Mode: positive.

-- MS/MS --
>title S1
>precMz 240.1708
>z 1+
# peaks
mz:95.0854 | y:5 | annotation:C7H11+
mz:114.0661 | y:45 | annotation:C4H8N3O+
mz:127.1115 | y:10 | annotation:C8H15O+
mz:137.1072 | y:7 | annotation:C8H13N2+
mz:180.1492 | y:6 | annotation:C10H18N3+ (C2H4O2 lost)
mz:181.0417 | y:3
mz:208.1443 | y:100 | annotation:C11H18N3O+ (CH4O lost)
mz:222.1599 | y:20 | annotation:C12H20N3O+ (H2O lost)
mz:240.1705 | y:88 | annotation:C12H22N3O2+ (precursor)
ID: Ion C12H22N3O2+, likely [M+H]+ of C12H21N3O2; structure open. RT = 169 s

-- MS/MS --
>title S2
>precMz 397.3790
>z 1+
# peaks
mz:81.0700 | y:18 | annotation:C6H9+
mz:93.0698 | y:10 | annotation:C7H9+
mz:95.0854 | y:8 | annotation:C7H11+
mz:107.0854 | y:8 | annotation:C8H11+
mz:109.1009 | y:6 | annotation:C8H13+
mz:121.1012 | y:8 | annotation:C9H13+
mz:123.1165 | y:4 | annotation:C9H15+
mz:135.1168 | y:4 | annotation:C10H15+
mz:140.1431 | y:14 | annotation:C9H18N+
mz:149.1322 | y:12 | annotation:C11H17+
mz:157.1699 | y:14 | annotation:C9H21N2+
mz:326.3040 | y:6 | annotation:C20H40NO2+ (C4H9N lost)
mz:380.3507 | y:4 | annotation:C24H46NO2+ (NH3 lost)
mz:397.3782 | y:100 | annotation:C24H49N2O2+ (precursor)
ID: Ion C24H49N2O2+, likely [M+H]+ of C24H48N2O2; structure open. Likely class: Prenol lipids. RT = 169 s

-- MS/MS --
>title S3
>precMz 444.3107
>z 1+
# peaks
mz:89.0596 | y:2
mz:122.0964 | y:2
mz:133.0856 | y:2
mz:145.1010 | y:2
mz:152.1069 | y:10 | annotation:C9H14NO+
mz:159.0798 | y:2
mz:192.1382 | y:11 | annotation:C12H18NO+
mz:210.1480 | y:2
mz:270.1861 | y:2
mz:288.1964 | y:3 | annotation:C18H26NO2+
mz:306.2062 | y:4 | annotation:C18H28NO3+
mz:408.2896 | y:22 | annotation:C27H38NO2+ (2 H2O lost)
mz:426.2996 | y:56 | annotation:C27H40NO3+ (H2O lost)
mz:444.3105 | y:100 | annotation:C27H42NO4+ (precursor)
ID: Ion formula C27H42NO4+; adduct and structure open. RT = 170 s

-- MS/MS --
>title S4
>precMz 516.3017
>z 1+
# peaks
mz:83.0491 | y:8 | annotation:C5H7O+
mz:89.0597 | y:41 | annotation:C4H9O2+
mz:111.0438 | y:22 | annotation:C6H7O2+
mz:133.0858 | y:25 | annotation:C6H13O3+
mz:155.0701 | y:100 | annotation:C8H11O3+
mz:173.0807 | y:86 | annotation:C8H13O4+
mz:177.1119 | y:7 | annotation:C8H17O4+
mz:195.1223 | y:12 | annotation:C8H19O5+
mz:212.1754 | y:12
mz:217.1072 | y:31 | annotation:C10H17O5+
mz:239.1483 | y:19 | annotation:C10H23O6+
mz:261.1330 | y:56 | annotation:C12H21O6+
mz:305.1590 | y:44
mz:349.1854 | y:29
ID: Ion C22H46NO12+, likely [M+NH4]+ of C22H42O12; structure open. RT = 171 s.
Chance of each structure for C22H42O12 [M+NH4]+: O=C(O)CCCCC(=O)OCCOCCOCCOCCOCCOCCOCCOCCO 30%; none of these 70%

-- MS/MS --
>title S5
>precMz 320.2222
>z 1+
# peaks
mz:86.0713 | y:6
mz:87.0791 | y:4
mz:114.0913 | y:2 | annotation:C6H12NO+
mz:120.0810 | y:3 | annotation:C8H10N+
mz:135.0223 | y:3
mz:152.0486 | y:36 | annotation:C11H6N+
mz:160.1121 | y:3 | annotation:C11H14N+
mz:202.1590 | y:3 | annotation:C14H20N+
mz:214.1804 | y:5 | annotation:C12H24NO2+
mz:215.1833 | y:14
mz:284.2025 | y:2
mz:288.1708 | y:2
mz:302.2111 | y:48 | annotation:C19H28NO2+ (H2O lost)
mz:320.2231 | y:100 | annotation:C19H30NO3+ (precursor)
ID: Ion formula C19H30NO3+; adduct and structure open. RT = 174 s.
Chance of each structure for C19H29NO3 [M+H]+: Dihydrotetrabenazine, COc1cc2c(cc1OC)C1CC(O)C(CC(C)C)CN1CC2 26%; CC(C)CC1CN2CCc3cc(CO)c(CO)cc3C2CC1O 11%; CC12CCC(O)C=C1C(=NO)CC1C2CCC2(C)C(O)CCC12 6%; COc1cc2c(cc1CO)C1CC(O)C(CC(C)C)CN1CC2 3%; none of these 54%

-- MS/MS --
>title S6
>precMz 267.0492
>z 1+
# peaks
mz:143.0727 | y:17 | annotation:C10H9N+•
mz:221.9911 | y:100 | annotation:C10H9BrN+ (C2H7N lost)
mz:267.0488 | y:41 | annotation:C12H16BrN2+ (precursor)
ID: Ion C12H16BrN2+, likely [M+H]+ of C12H15BrN2; structure open. Likely class: Indoles and derivatives. RT = 174 s.
Chance of each structure for C12H15BrN2 [M+H]+: 5-Bromo-DMT, CN(C)CCc1c[nH]c2ccc(Br)cc12 25%; 2-(6-bromo-1H-indol-3-yl)-N,N-dimethylethanamine, CN(C)CCc1c[nH]c2cc(Br)ccc12 7%; none of these 68%

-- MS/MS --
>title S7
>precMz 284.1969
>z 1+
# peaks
mz:114.0661 | y:93 | annotation:C4H8N3O+
mz:122.0598 | y:7 | annotation:C7H8NO+
mz:139.1115 | y:10 | annotation:C9H15O+
mz:144.0762 | y:7 | annotation:C5H10N3O2+
mz:150.0658 | y:4 | annotation:C7H8N3O+
mz:171.1378 | y:9 | annotation:C10H19O2+
mz:206.1649 | y:24 | annotation:C12H20N3+ (C2H6O3 lost)
mz:223.9890 | y:23
mz:224.9924 | y:72
mz:234.1598 | y:27 | annotation:C13H20N3O+ (CH6O2 lost)
mz:248.1644 | y:10
mz:252.1703 | y:100 | annotation:C13H22N3O2+ (CH4O lost)
mz:266.1857 | y:7 | annotation:C14H24N3O2+ (H2O lost)
mz:284.1965 | y:85 | annotation:C14H26N3O3+ (precursor)
ID: Ion C14H26N3O3+, likely [M+H]+ of C14H25N3O3; structure open. RT = 174 s

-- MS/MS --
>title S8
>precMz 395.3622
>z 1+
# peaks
mz:84.0807 | y:9 | annotation:C5H10N+
mz:86.0962 | y:3
mz:93.0698 | y:4
mz:99.0553 | y:3
mz:107.0854 | y:3
mz:126.1272 | y:4
mz:135.1164 | y:5 | annotation:C10H15+
mz:140.1431 | y:100 | annotation:C9H18N+
mz:153.1270 | y:6 | annotation:C10H17O+
mz:157.1694 | y:6 | annotation:C9H21N2+
mz:184.0735 | y:3
mz:282.2898 | y:16
mz:324.2904 | y:9 | annotation:C20H38NO2+ (C4H9N lost)
mz:395.3617 | y:58 | annotation:C24H47N2O2+ (precursor)
ID: Ion formula C24H47N2O2+; adduct and structure open. RT = 175 s

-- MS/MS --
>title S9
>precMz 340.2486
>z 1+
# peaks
mz:114.0912 | y:13 | annotation:C6H12NO+
mz:140.1067 | y:6 | annotation:C8H14NO+
mz:194.1536 | y:5 | annotation:C12H20NO+
mz:286.2159 | y:2
mz:304.2267 | y:27 | annotation:C19H30NO2+ (2 H2O lost)
mz:322.2373 | y:100 | annotation:C19H32NO3+ (H2O lost)
mz:340.2479 | y:86 | annotation:C19H34NO4+ (precursor)
ID: Ion C19H34NO4+, likely [M+H]+ of C19H33NO4; structure open. RT = 175 s

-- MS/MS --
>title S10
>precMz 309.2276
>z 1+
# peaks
mz:84.0809 | y:6
mz:99.0805 | y:6 | annotation:C6H11O+
mz:115.0753 | y:4 | annotation:C6H11O2+
mz:117.0909 | y:100 | annotation:C6H13O2+
mz:126.0524 | y:6
mz:140.1431 | y:39
mz:175.1330 | y:20 | annotation:C9H19O3+
mz:182.0837 | y:7
mz:184.1703 | y:4
mz:227.1253 | y:6
mz:249.1026 | y:6
mz:251.2096 | y:6
mz:268.0973 | y:12
mz:291.1560 | y:4
ID: Ion C15H33O6+, likely [M+H]+ of C15H32O6; structure open. Likely class: Organooxygen compounds. RT = 177 s.
Chance of each structure for C15H32O6 [M+H]+: PPG (5), CC(O)COC(C)COC(C)COC(C)COC(C)CO 18%; OCCCOCCCOCCCOCCCOCCCO 9%; CC(O)COCC(C)OC(C)COCC(C)OC(C)CO 5%; none of these 68%

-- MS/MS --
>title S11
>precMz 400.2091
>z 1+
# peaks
mz:83.0856 | y:9 | annotation:C6H11+
mz:86.0964 | y:9 | annotation:C5H12N+
mz:98.9840 | y:11 | annotation:H4O4P+
mz:99.0916 | y:16
mz:140.1069 | y:8 | annotation:C8H14NO+
mz:149.1324 | y:15 | annotation:C11H17+
mz:155.0100 | y:55 | annotation:C3H8O5P+
mz:167.1429 | y:14 | annotation:C11H19O+
mz:173.0205 | y:8 | annotation:C3H10O6P+
mz:259.1901 | y:100 | annotation:C14H27O4+
mz:339.1569 | y:29 | annotation:C14H28O7P+ (C2H7NO lost)
mz:364.2677 | y:18
mz:382.2018 | y:8
mz:382.2766 | y:43
ID: Ion formula C16H35NO8P+; adduct and structure open. Likely class: Glycerophospholipids. RT = 177 s

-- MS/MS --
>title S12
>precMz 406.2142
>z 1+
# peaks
mz:91.0541 | y:8 | annotation:C7H7+
mz:93.0698 | y:4 | annotation:C7H9+
mz:95.0854 | y:3
mz:113.0150 | y:5 | annotation:C6H6Cl+
mz:119.0854 | y:12 | annotation:C9H11+
mz:127.0307 | y:4 | annotation:C7H8Cl+
mz:136.1119 | y:5 | annotation:C9H14N+
mz:155.0619 | y:3
mz:188.1431 | y:3 | annotation:C13H18N+
mz:216.1381 | y:8 | annotation:C14H18NO+
mz:234.1485 | y:3
mz:306.1252 | y:3
mz:388.2033 | y:79 | annotation:C23H31ClNO2+ (H2O lost)
mz:406.2138 | y:100 | annotation:C23H33ClNO3+ (precursor)
ID: Ion C23H33ClNO3+, likely [M+H]+ of C23H32ClNO3; structure open. RT = 178 s.
Chance of each structure for C23H32ClNO3 [M+H]+: halichlorine, CC1C=CC(O)C=C(Cl)CCOC(=O)C2=CCC3CCCC4(CCCC14)N3C2 19%; none of these 81%

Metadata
Organism or sample type: Tunicata
Mass spectrometer: 6545 Q-TOF LC/MS
Study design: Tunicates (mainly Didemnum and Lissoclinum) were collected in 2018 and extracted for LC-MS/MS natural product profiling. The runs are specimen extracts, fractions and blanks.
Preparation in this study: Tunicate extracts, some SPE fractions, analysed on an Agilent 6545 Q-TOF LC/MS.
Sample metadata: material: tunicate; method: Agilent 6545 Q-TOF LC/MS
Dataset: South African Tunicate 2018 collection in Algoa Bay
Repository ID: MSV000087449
